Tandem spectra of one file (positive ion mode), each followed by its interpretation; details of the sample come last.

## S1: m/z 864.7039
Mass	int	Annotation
311.250	5
519.441	26	C33H59O4+
543.443	9
549.486	11	C35H65O4+
551.500	9	C35H67O4+
565.479	47	C35H65O5+
577.518	55	C37H69O4+
591.498	100	C37H67O5+
593.508	6
597.490	9	C39H65O4+
621.485	6	C41H65O4+
623.507	7
847.734	29
Assignment: Tentative composition C55H94NO6+. Observed at 9.6 min.

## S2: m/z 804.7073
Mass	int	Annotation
505.419	11
507.437	6	C32H59O4+
509.460	2
517.425	1	C33H57O4+
519.440	2	C33H59O4+
531.439	6	C34H59O4+
533.453	6	C34H61O4+
535.472	1	C34H63O4+
545.455	4	C35H61O4+
547.473	8	C35H63O4+
549.490	3	C35H65O4+
559.473	4	C36H63O4+
561.491	4
563.501	2	C36H67O4+
573.489	1	C37H65O4+
575.501	15	C37H67O4+
577.517	2	C37H69O4+
589.519	5	C38H69O4+
603.530	10	C39H71O4+
689.646	5
787.687	3
804.706	100	C50H94NO6+ (precursor)
Assignment: Ion formula C50H94NO6+; adduct and structure open. Observed at 9.8 min.

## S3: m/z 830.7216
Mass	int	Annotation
184.072	2	C9H12O4+•
339.290	1	C21H39O3+
394.406	1	C26H52NO+
531.439	4	C34H59O4+
533.455	11	C34H61O4+
535.469	7	C34H63O4+
545.456	3	C35H61O4+
547.469	2	C35H63O4+
557.453	4	C36H61O4+
559.470	11	C36H63O4+
561.483	3
571.473	6	C37H63O4+
573.485	11	C37H65O4+
575.501	6	C37H67O4+
585.485	3	C38H65O4+
587.500	3	C38H67O4+
589.517	2	C38H69O4+
599.504	1	C39H67O4+
601.517	9	C39H69O4+
689.639	7	C45H85O4+
813.686	7
830.718	100	C52H96NO6+ (precursor)
Assignment: Ion formula C52H96NO6+; adduct and structure open. Observed at 9.9 min.

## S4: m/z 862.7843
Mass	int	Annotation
88.112	37
549.479	4
575.499	21
577.515	34	C37H69O4+
603.532	100	C39H71O4+
845.713	9
Assignment: Ion formula C54H104NO6+; adduct and structure open. Observed at 9.9 min.

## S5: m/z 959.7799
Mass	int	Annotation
59.062	4
184.073	10
872.707	100	C57H94NO5+
899.668	12
901.742	90	C58H97N2O5+
Assignment: Ion formula C61H103N2O6+; adduct and structure open. Another ion of the same compound would help confirm this. Observed at 9.9 min.

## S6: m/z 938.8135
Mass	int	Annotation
591.532	11	C38H71O4+
593.550	3	C38H73O4+
617.548	10	C40H73O4+
625.521	1	C41H69O4+
627.535	1	C41H71O4+
639.538	4	C42H71O4+
651.531	3	C43H71O4+
855.751	1
856.744	33
921.786	5	C60H105O6+
938.817	100	C60H108NO6+ (precursor)
Assignment: [M+NH4]+ of TG 57:6, C60H104O6 (rule-based lipid annotation). Only the total of carbons and double bonds is known. Observed at 10.6 min.

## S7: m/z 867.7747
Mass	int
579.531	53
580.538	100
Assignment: Tentative composition C55H104NaO5+. Observed at 11.0 min.

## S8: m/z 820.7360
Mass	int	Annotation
521.458	8	C33H61O4+
523.477	8
547.472	21	C35H63O4+
549.485	26	C35H65O4+
575.508	13
577.528	1
603.551	1
635.596	2	C41H79O4+
761.597	1
762.590	4
803.677	3
818.103	1
820.734	100	C51H98NO6+ (precursor)
Assignment: Ion formula C51H98NO6+; adduct and structure open. Observed at 11.4 min.

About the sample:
Run type: pooled QC
Title: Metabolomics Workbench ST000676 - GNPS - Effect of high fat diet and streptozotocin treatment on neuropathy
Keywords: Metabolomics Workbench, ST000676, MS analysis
